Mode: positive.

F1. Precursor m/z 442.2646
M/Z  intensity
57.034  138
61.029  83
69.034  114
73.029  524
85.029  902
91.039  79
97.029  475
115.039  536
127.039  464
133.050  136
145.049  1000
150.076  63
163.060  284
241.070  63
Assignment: Level 2: 2-octoxy-6-[[(2S,3R,4S,5R)-3,4,5-trihydroxyoxan-2-yl]oxymethyl]oxane-3,4,5-triol | C19H36O10 | [M+NH4]+ | CCCCCCCCOC1OC(COC2OCC(O)C(O)C2O)C(O)C(O)C1O No standard was run, so an isomer is possible. It comes off at 5.6 min.
Assigned peaks: 57.034 C3H5O+; 61.029 C2H5O2+; 69.034 C4H5O+; 73.029 C3H5O2+; 85.029 C4H5O2+; 91.039 C3H7O3+; 97.029 C5H5O2+; 115.039 C5H7O3+; 127.039 C6H7O3+; 133.050 C5H9O4+; 145.049 C6H9O4+; 150.076 C5H12NO4+; 163.060 C6H11O5+; 241.070 C11H13O6+

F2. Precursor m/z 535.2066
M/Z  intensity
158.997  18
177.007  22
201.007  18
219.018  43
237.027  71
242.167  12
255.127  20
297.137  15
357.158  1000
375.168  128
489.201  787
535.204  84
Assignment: Unknown. It comes off at 5.8 min.

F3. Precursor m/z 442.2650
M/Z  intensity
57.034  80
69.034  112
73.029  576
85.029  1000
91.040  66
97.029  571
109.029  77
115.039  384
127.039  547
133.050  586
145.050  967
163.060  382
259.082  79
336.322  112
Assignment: C19H36O10, seen as [M+NH4]+. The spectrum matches 2-octoxy-6-[[(2S,3R,4S,5R)-3,4,5-trihydroxyoxan-2-yl]oxymethyl]oxane-3,4,5-triol, C1(O)C(OCC2OC(OCCCCCCCC)C(O)C(O)C2O)OCC(O)C1O (MSI level 2). Stereochemistry is not determined. (Lipids and lipid-like molecules / Fatty Acyls). It comes off at 5.5 min.
Assigned peaks: 57.034 C3H5O+; 69.034 C4H5O+; 73.029 C3H5O2+; 85.029 C4H5O2+; 91.040 C3H7O3+; 97.029 C5H5O2+; 109.029 C6H5O2+; 115.039 C5H7O3+; 127.039 C6H7O3+; 133.050 C5H9O4+; 145.050 C6H9O4+; 163.060 C6H11O5+

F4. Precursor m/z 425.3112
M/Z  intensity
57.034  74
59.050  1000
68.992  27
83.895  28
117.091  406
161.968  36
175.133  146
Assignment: C21H44O8, seen as [M+H]+; assigned to PPG (7), CC(O)COC(C)COC(C)COC(C)COC(C)COC(C)COC(C)CO. Likely class: Organooxygen compounds. It comes off at 6.2 min.
Assigned peaks: 57.034 C3H5O+; 59.050 C3H7O+; 117.091 C6H13O2+; 175.133 C9H19O3+
Chance of each structure for C21H44O8 [M+H]+: PPG (7), CC(O)COC(C)COC(C)COC(C)COC(C)COC(C)COC(C)CO, p=0.96; something else, p=0.04

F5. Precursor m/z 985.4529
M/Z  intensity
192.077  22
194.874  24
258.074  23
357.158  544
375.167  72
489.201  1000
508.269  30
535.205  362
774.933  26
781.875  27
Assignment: Not annotated. It comes off at 5.8 min.

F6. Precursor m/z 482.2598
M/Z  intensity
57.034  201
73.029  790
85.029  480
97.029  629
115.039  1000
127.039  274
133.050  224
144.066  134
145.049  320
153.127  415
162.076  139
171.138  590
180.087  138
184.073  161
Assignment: Ion C21H40NO11+, likely [M+NH4]+ of C21H36O11; structure open. It comes off at 5.7 min.
Assigned peaks: 57.034 C3H5O+; 73.029 C3H5O2+; 85.029 C4H5O2+; 97.029 C5H5O2+; 115.039 C5H7O3+; 127.039 C6H7O3+; 133.050 C5H9O4+; 145.049 C6H9O4+; 153.127 C10H17O+; 162.076 C6H12NO4+; 171.138 C10H19O2+; 180.087 C6H14NO5+; 184.073 C9H12O4+•

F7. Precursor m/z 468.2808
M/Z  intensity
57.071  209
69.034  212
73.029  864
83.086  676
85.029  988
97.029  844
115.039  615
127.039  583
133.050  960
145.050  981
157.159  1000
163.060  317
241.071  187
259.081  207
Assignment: Ion C21H42NO10+, likely [M+NH4]+ of C21H38O10; structure open. It comes off at 5.7 min.
Assigned peaks: 57.071 C4H9+; 69.034 C4H5O+; 73.029 C3H5O2+; 83.086 C6H11+; 85.029 C4H5O2+; 97.029 C5H5O2+; 115.039 C5H7O3+; 127.039 C6H7O3+; 133.050 C5H9O4+; 145.050 C6H9O4+; 157.159 C10H21O+; 163.060 C6H11O5+; 241.071 C11H13O6+

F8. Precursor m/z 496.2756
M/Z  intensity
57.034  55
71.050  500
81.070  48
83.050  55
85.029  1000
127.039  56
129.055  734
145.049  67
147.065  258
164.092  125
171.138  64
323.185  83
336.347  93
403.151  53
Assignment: Ion C22H42NO11+, likely [M+NH4]+ of C22H38O11; structure open. It comes off at 5.7 min.
Assigned peaks: 57.034 C3H5O+; 71.050 C4H7O+; 81.070 C6H9+; 83.050 C5H7O+; 85.029 C4H5O2+; 127.039 C6H7O3+; 129.055 C6H9O3+; 145.049 C6H9O4+; 147.065 C6H11O4+; 164.092 C6H14NO4+; 171.138 C10H19O2+

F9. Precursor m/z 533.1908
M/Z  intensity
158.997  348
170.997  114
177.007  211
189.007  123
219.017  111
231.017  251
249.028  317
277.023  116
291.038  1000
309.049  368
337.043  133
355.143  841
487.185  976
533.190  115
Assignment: Unknown. It comes off at 5.5 min.

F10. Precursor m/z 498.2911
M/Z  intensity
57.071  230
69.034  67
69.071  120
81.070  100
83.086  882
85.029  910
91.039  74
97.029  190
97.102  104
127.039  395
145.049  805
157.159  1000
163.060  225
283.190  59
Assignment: Ion C22H44NO11+, likely [M+NH4]+ of C22H40O11; structure open. It comes off at 5.5 min.
Assigned peaks: 57.071 C4H9+; 69.034 C4H5O+; 69.071 C5H9+; 81.070 C6H9+; 83.086 C6H11+; 85.029 C4H5O2+; 91.039 C3H7O3+; 97.029 C5H5O2+; 97.102 C7H13+; 127.039 C6H7O3+; 145.049 C6H9O4+; 157.159 C10H21O+; 163.060 C6H11O5+
Chance of each structure for C22H40O11 [M+NH4]+: CC(C)=CCCC(C)CCOC1OC(CO)C(OC2OC(CO)C(O)C(O)C2O)C(O)C1O, p=0.08; CC1CCC(C(C)C)C(OC2OC(CO)C(O)C(O)C2OC2OC(CO)C(O)C(O)C2O)C1, p=0.04; something else, p=0.88

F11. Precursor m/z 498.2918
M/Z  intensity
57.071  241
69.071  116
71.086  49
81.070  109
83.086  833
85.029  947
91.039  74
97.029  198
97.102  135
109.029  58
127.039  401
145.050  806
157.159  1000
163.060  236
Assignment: Ion C22H44NO11+, likely [M+NH4]+ of C22H40O11; structure open. It comes off at 5.5 min.
Assigned peaks: 57.071 C4H9+; 69.071 C5H9+; 71.086 C5H11+; 81.070 C6H9+; 83.086 C6H11+; 85.029 C4H5O2+; 91.039 C3H7O3+; 97.029 C5H5O2+; 97.102 C7H13+; 109.029 C6H5O2+; 127.039 C6H7O3+; 145.050 C6H9O4+; 157.159 C10H21O+; 163.060 C6H11O5+
Chance of each structure for C22H40O11 [M+NH4]+: CC(C)=CCCC(C)CCOC1OC(CO)C(OC2OC(CO)C(O)C(O)C2O)C(O)C1O, p=0.08; CC1CCC(C(C)C)C(OC2OC(CO)C(O)C(O)C2OC2OC(CO)C(O)C(O)C2O)C1, p=0.04; something else, p=0.88

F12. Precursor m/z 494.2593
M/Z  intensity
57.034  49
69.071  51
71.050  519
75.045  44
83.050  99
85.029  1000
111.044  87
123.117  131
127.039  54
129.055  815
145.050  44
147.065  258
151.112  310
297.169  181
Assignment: Ion C22H40NO11+, likely [M+NH4]+ of C22H36O11; structure open. It comes off at 5.6 min.
Assigned peaks: 57.034 C3H5O+; 69.071 C5H9+; 71.050 C4H7O+; 75.045 C3H7O2+; 83.050 C5H7O+; 85.029 C4H5O2+; 111.044 C6H7O2+; 123.117 C9H15+; 127.039 C6H7O3+; 129.055 C6H9O3+; 145.050 C6H9O4+; 147.065 C6H11O4+; 151.112 C10H15O+; 297.169 C16H25O5+ (C6H15NO6 lost)
Chance of each structure for C22H36O11 [M+NH4]+: CC(C)=CCCC(C)=CC(=O)OC1OC(COC2OC(C)C(O)C(O)C2O)C(O)C(O)C1O, p=0.22; something else, p=0.78

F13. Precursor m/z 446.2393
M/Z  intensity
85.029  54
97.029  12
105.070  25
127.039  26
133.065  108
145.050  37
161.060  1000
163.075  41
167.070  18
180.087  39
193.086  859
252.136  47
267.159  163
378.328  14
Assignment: Ion C21H36NO9+, likely [M+NH4]+ of C21H32O9; structure open. Likely class: Organooxygen compounds. It comes off at 6.1 min.
Assigned peaks: 85.029 C4H5O2+; 133.065 C9H9O+; 161.060 C10H9O2+; 163.075 C10H11O2+; 193.086 C11H13O3+; 267.159 C15H23O4+ (C6H13NO5 lost)
Chance of each structure for C21H32O9 [M+NH4]+: CCCCOCC=Cc1cc(OC)c(OC2OC(CO)C(O)C(O)C2O)c(OC)c1, p=0.48; something else, p=0.52

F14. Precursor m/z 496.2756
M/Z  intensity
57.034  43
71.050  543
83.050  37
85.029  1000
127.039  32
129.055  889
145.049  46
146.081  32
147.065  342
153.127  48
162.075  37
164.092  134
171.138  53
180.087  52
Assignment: Ion C22H42NO11+, likely [M+NH4]+ of C22H38O11; structure open. It comes off at 5.7 min.
Assigned peaks: 57.034 C3H5O+; 71.050 C4H7O+; 85.029 C4H5O2+; 129.055 C6H9O3+; 145.049 C6H9O4+; 147.065 C6H11O4+; 153.127 C10H17O+; 164.092 C6H14NO4+; 171.138 C10H19O2+; 180.087 C6H14NO5+

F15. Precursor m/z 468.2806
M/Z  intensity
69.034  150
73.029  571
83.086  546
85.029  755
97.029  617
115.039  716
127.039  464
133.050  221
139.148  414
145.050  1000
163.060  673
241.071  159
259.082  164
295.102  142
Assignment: Ion C21H42NO10+, likely [M+NH4]+ of C21H38O10; structure open. It comes off at 5.6 min.
Assigned peaks: 69.034 C4H5O+; 73.029 C3H5O2+; 83.086 C6H11+; 85.029 C4H5O2+; 97.029 C5H5O2+; 115.039 C5H7O3+; 127.039 C6H7O3+; 133.050 C5H9O4+; 139.148 C10H19+; 145.050 C6H9O4+; 163.060 C6H11O5+; 241.071 C11H13O6+; 295.102 C11H19O9+ (C10H23NO lost)

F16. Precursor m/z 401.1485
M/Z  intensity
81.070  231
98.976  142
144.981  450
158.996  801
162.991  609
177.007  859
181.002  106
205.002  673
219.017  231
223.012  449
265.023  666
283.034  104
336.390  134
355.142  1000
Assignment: Unassigned. It comes off at 5.9 min.

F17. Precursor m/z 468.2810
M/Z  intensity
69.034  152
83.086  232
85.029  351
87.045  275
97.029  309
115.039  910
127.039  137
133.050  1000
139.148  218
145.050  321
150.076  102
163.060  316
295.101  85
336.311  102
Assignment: Ion C21H42NO10+, likely [M+NH4]+ of C21H38O10; structure open. It comes off at 5.6 min.
Assigned peaks: 69.034 C4H5O+; 83.086 C6H11+; 85.029 C4H5O2+; 87.045 C4H7O2+; 97.029 C5H5O2+; 115.039 C5H7O3+; 127.039 C6H7O3+; 133.050 C5H9O4+; 139.148 C10H19+; 145.050 C6H9O4+; 150.076 C5H12NO4+; 163.060 C6H11O5+

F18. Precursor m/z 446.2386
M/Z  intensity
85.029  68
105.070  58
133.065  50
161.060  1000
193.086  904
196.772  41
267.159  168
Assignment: Ion C21H36NO9+, likely [M+NH4]+ of C21H32O9; structure open. It comes off at 6.1 min.
Assigned peaks: 85.029 C4H5O2+; 105.070 C8H9+; 133.065 C9H9O+; 161.060 C10H9O2+; 193.086 C11H13O3+; 267.159 C15H23O4+ (C6H13NO5 lost)
Chance of each structure for C21H32O9 [M+NH4]+: CCCCOCC=Cc1cc(OC)c(OC2OC(CO)C(O)C(O)C2O)c(OC)c1, p=0.48; something else, p=0.52

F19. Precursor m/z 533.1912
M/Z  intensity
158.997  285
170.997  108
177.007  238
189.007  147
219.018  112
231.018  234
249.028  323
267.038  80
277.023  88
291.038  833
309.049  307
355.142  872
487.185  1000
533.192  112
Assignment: No annotation. It comes off at 5.5 min.

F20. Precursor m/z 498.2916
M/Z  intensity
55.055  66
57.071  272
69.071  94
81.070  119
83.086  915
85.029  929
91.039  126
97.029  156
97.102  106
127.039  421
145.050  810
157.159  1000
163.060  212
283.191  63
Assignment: Ion C22H44NO11+, likely [M+NH4]+ of C22H40O11; structure open. It comes off at 5.5 min.
Assigned peaks: 55.055 C4H7+; 57.071 C4H9+; 69.071 C5H9+; 81.070 C6H9+; 83.086 C6H11+; 85.029 C4H5O2+; 91.039 C3H7O3+; 97.029 C5H5O2+; 97.102 C7H13+; 127.039 C6H7O3+; 145.050 C6H9O4+; 157.159 C10H21O+; 163.060 C6H11O5+
Chance of each structure for C22H40O11 [M+NH4]+: CC(C)=CCCC(C)CCOC1OC(CO)C(OC2OC(CO)C(O)C(O)C2O)C(O)C1O, p=0.08; CC1CCC(C(C)C)C(OC2OC(CO)C(O)C(O)C2OC2OC(CO)C(O)C(O)C2O)C1, p=0.04; something else, p=0.88

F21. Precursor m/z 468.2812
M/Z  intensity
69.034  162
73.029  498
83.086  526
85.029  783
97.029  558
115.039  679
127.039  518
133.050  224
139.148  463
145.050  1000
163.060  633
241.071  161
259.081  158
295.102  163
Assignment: Ion C21H42NO10+, likely [M+NH4]+ of C21H38O10; structure open. It comes off at 5.6 min.
Assigned peaks: 69.034 C4H5O+; 73.029 C3H5O2+; 83.086 C6H11+; 85.029 C4H5O2+; 97.029 C5H5O2+; 115.039 C5H7O3+; 127.039 C6H7O3+; 133.050 C5H9O4+; 139.148 C10H19+; 145.050 C6H9O4+; 163.060 C6H11O5+; 241.071 C11H13O6+; 295.102 C11H19O9+ (C10H23NO lost)

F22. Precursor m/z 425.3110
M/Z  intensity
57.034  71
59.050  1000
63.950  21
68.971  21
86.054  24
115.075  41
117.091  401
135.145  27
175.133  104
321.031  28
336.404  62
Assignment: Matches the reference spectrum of PPG (7). Formula C21H44O8, ion [M+H]+, structure CC(O)COC(C)COC(C)COC(C)COC(C)COC(C)COC(C)CO. Belongs to Organic oxygen compounds / Organooxygen compounds. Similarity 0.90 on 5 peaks. It comes off at 6.2 min.
Assigned peaks: 57.034 C3H5O+; 59.050 C3H7O+; 115.075 C6H11O2+; 117.091 C6H13O2+; 175.133 C9H19O3+

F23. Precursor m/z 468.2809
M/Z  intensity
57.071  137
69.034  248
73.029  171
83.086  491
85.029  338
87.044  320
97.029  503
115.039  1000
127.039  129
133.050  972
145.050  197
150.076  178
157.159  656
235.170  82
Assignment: Ion C21H42NO10+, likely [M+NH4]+ of C21H38O10; structure open. It comes off at 5.8 min.
Assigned peaks: 57.071 C4H9+; 69.034 C4H5O+; 73.029 C3H5O2+; 83.086 C6H11+; 85.029 C4H5O2+; 87.044 C4H7O2+; 97.029 C5H5O2+; 115.039 C5H7O3+; 127.039 C6H7O3+; 133.050 C5H9O4+; 145.050 C6H9O4+; 150.076 C5H12NO4+; 157.159 C10H21O+; 235.170 C15H23O2+

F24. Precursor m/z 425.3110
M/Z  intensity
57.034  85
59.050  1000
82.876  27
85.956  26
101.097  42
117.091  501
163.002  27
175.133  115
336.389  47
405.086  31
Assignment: C21H44O8, seen as [M+H]+; assigned to PPG (7), CC(O)COC(C)COC(C)COC(C)COC(C)COC(C)COC(C)CO. It comes off at 6.2 min.
Assigned peaks: 57.034 C3H5O+; 59.050 C3H7O+; 101.097 C6H13O+; 117.091 C6H13O2+; 175.133 C9H19O3+
Chance of each structure for C21H44O8 [M+H]+: PPG (7), CC(O)COC(C)COC(C)COC(C)COC(C)COC(C)COC(C)CO, p=0.96; something else, p=0.04

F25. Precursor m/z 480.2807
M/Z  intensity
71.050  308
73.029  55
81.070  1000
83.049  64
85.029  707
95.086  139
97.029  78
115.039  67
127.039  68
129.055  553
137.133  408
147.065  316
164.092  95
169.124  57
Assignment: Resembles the [M+NH4]+ spectrum of Linalyl beta-vicianoside (C=CC(C)(CCC=C(C)C)OC1OC(COC2OCC(O)C(O)C2O)C(O)C(O)C1O, m/z 466.2647); the precursor differs by +CH2. So [M+NH4]+ of C22H38O10. The formula is firmer than the structure. It comes off at 5.5 min.
Assigned peaks: 71.050 C4H7O+; 73.029 C3H5O2+; 81.070 C6H9+; 83.049 C5H7O+; 85.029 C4H5O2+; 95.086 C7H11+; 97.029 C5H5O2+; 115.039 C5H7O3+; 127.039 C6H7O3+; 129.055 C6H9O3+; 137.133 C10H17+; 147.065 C6H11O4+; 164.092 C6H14NO4+

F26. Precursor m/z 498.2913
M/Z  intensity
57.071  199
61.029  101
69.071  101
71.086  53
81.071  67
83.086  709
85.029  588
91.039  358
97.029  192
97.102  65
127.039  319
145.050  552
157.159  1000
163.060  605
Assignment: Ion C22H44NO11+, likely [M+NH4]+ of C22H40O11; structure open. It comes off at 5.4 min.
Assigned peaks: 57.071 C4H9+; 61.029 C2H5O2+; 69.071 C5H9+; 71.086 C5H11+; 81.071 C6H9+; 83.086 C6H11+; 85.029 C4H5O2+; 91.039 C3H7O3+; 97.029 C5H5O2+; 97.102 C7H13+; 127.039 C6H7O3+; 145.050 C6H9O4+; 157.159 C10H21O+; 163.060 C6H11O5+
Chance of each structure for C22H40O11 [M+NH4]+: CC(C)=CCCC(C)CCOC1OC(CO)C(OC2OC(CO)C(O)C(O)C2O)C(O)C1O, p=0.08; CC1CCC(C(C)C)C(OC2OC(CO)C(O)C(O)C2OC2OC(CO)C(O)C(O)C2O)C1, p=0.04; something else, p=0.88

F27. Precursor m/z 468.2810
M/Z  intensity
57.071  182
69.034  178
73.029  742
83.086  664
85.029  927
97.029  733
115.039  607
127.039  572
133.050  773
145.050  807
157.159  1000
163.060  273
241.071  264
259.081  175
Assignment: Ion C21H42NO10+, likely [M+NH4]+ of C21H38O10; structure open. It comes off at 5.7 min.
Assigned peaks: 57.071 C4H9+; 69.034 C4H5O+; 73.029 C3H5O2+; 83.086 C6H11+; 85.029 C4H5O2+; 97.029 C5H5O2+; 115.039 C5H7O3+; 127.039 C6H7O3+; 133.050 C5H9O4+; 145.050 C6H9O4+; 157.159 C10H21O+; 163.060 C6H11O5+; 241.071 C11H13O6+

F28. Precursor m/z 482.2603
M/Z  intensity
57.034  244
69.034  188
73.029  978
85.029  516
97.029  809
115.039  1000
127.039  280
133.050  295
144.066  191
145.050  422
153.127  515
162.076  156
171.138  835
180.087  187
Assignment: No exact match. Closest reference: 1-Octen-3-yl primeveroside, C=CC(CCCCC)OC1OC(COC2OCC(O)C(O)C2O)C(O)C(O)C1O ([M+NH4]+ 440.2490), shifted by +42.0106 (+C2H2O). That gives C21H36O11 ([M+NH4]+). Treat the relationship as a lead only. It comes off at 5.7 min.
Assigned peaks: 57.034 C3H5O+; 69.034 C4H5O+; 73.029 C3H5O2+; 85.029 C4H5O2+; 97.029 C5H5O2+; 115.039 C5H7O3+; 127.039 C6H7O3+; 133.050 C5H9O4+; 145.050 C6H9O4+; 153.127 C10H17O+; 180.087 C6H14NO5+

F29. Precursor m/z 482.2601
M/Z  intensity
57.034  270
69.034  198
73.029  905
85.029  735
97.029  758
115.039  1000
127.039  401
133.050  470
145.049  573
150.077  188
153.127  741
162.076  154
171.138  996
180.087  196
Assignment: Ion C21H40NO11+, likely [M+NH4]+ of C21H36O11; structure open. It comes off at 5.7 min.
Assigned peaks: 57.034 C3H5O+; 69.034 C4H5O+; 73.029 C3H5O2+; 85.029 C4H5O2+; 97.029 C5H5O2+; 115.039 C5H7O3+; 127.039 C6H7O3+; 133.050 C5H9O4+; 145.049 C6H9O4+; 150.077 C5H12NO4+; 153.127 C10H17O+; 162.076 C6H12NO4+; 171.138 C10H19O2+; 180.087 C6H14NO5+

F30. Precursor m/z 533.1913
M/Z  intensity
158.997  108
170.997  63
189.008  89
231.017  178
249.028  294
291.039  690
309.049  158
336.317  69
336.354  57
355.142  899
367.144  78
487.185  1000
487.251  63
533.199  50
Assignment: Not annotated. It comes off at 5.5 min.

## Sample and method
Organism or sample type: Pelargonium
Mass spectrometer: Orbitrap Fusion
Run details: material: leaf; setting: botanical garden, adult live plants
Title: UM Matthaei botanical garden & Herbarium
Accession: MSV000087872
